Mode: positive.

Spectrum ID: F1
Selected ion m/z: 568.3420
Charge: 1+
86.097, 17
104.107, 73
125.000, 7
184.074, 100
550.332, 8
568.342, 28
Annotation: [M+H]+ of LPC 22:6, C30H50NO7P (rule-based lipid annotation). Elutes at 1.1 min.
Assigned peaks: 86.097: C5H12N+ | 104.107: C5H14NO+ | 125.000: C2H6O4P+ | 184.074: C5H15NO4P+ | 550.332: C30H49NO6P+ (loss of H2O) | 568.342: C30H51NO7P+ (precursor)

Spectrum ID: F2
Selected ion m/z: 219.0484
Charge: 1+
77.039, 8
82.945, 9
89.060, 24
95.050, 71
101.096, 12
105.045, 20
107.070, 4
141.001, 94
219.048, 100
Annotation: The ion is C12H11O2S+. Likely class: Benzene and substituted derivatives. Estimated probability 1.00. Elutes at 1.0 min.
Assigned peaks: 77.039: C6H5+ | 95.050: C6H7O+ | 141.001: C6H5O2S+ (loss of C6H6) | 219.048: C12H11O2S+ (precursor)

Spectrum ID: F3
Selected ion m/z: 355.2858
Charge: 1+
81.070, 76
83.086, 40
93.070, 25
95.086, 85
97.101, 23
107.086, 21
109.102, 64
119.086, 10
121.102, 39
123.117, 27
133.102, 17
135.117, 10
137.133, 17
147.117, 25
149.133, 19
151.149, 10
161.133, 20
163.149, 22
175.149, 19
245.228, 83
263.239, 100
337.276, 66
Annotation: The ion is C21H39O4+. Estimated probability 1.00. Elutes at 1.1 min.
Assigned peaks: 81.070: C6H9+ | 83.086: C6H11+ | 93.070: C7H9+ | 95.086: C7H11+ | 97.101: C7H13+ | 107.086: C8H11+ | 109.102: C8H13+ | 119.086: C9H11+ | 121.102: C9H13+ | 123.117: C9H15+ | 133.102: C10H13+ | 135.117: C10H15+ | 137.133: C10H17+ | 147.117: C11H15+ | 149.133: C11H17+ | 151.149: C11H19+ | 161.133: C12H17+ | 163.149: C12H19+ | 175.149: C13H19+ | 245.228: C18H29+ | 263.239: C18H31O+ (loss of C3H8O3) | 337.276: C21H37O3+ (loss of H2O)

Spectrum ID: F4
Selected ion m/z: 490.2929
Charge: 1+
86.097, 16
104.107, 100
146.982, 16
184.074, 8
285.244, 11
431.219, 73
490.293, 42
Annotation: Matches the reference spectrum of LPC 14:0: C22H46NO7P, ion [M+Na]+. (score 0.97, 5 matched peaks). Elutes at 0.9 min.
Assigned peaks: 86.097: C5H12N+ | 104.107: C5H14NO+ | 146.982: C2H5NaO4P+ | 285.244: C17H33O3+ | 431.219: C19H37NaO7P+ (loss of C3H9N) | 490.293: C22H46NNaO7P+ (precursor)

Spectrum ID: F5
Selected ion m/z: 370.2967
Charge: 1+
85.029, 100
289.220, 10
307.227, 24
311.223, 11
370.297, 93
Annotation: Lipid: CAR 14:1 (C21H39NO4, [M+H]+). Elutes at 0.9 min.
Assigned peaks: 85.029: C4H5O2+ | 307.227: C19H31O3+ (loss of C2H9NO) | 311.223: C18H31O4+ (loss of C3H9N) | 370.297: C21H40NO4+ (precursor)

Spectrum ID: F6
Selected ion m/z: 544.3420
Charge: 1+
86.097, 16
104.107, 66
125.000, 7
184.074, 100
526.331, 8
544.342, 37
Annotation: Fragments are those of a lysophosphatidylcholine. Mass fits LPC 20:4, C28H50NO7P, as [M+H]+. Elutes at 1.1 min.
Assigned peaks: 86.097: C5H12N+ | 104.107: C5H14NO+ | 125.000: C2H6O4P+ | 184.074: C5H15NO4P+ | 526.331: C28H49NO6P+ (loss of H2O) | 544.342: C28H51NO7P+ (precursor)

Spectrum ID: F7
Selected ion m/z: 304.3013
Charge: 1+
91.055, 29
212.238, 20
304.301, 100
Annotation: The ion is C21H38N+. Estimated probability 1.00. Elutes at 1.1 min.
Assigned peaks: 91.055: C7H7+ | 212.238: C14H30N+ (loss of C7H8) | 304.301: C21H38N+ (precursor)

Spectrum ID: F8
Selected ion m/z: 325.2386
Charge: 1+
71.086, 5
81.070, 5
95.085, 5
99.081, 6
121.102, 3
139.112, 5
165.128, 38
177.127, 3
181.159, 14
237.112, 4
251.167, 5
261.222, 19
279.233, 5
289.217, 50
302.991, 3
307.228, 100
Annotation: C19H33O4+; most likely C19H32O4 as [M+H]+. No structure assigned. Estimated probability 0.91. Elutes at 0.9 min.
Assigned peaks: 71.086: C5H11+ | 81.070: C6H9+ | 95.085: C7H11+ | 99.081: C6H11O+ | 139.112: C9H15O+ | 165.128: C11H17O+ | 181.159: C12H21O+ | 261.222: C18H29O+ (loss of CH2O2 + H2O) | 279.233: C18H31O2+ (loss of CH2O2) | 289.217: C19H29O2+ (loss of 2 H2O) | 307.228: C19H31O3+ (loss of H2O)

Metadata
Species: Homo sapiens
Acquired on: Thermo Q Exactive Plus Orbitrap
Study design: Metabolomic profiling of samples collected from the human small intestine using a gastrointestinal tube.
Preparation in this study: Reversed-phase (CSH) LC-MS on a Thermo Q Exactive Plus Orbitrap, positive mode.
Project: ST001794 GI tube dataset CSHpos
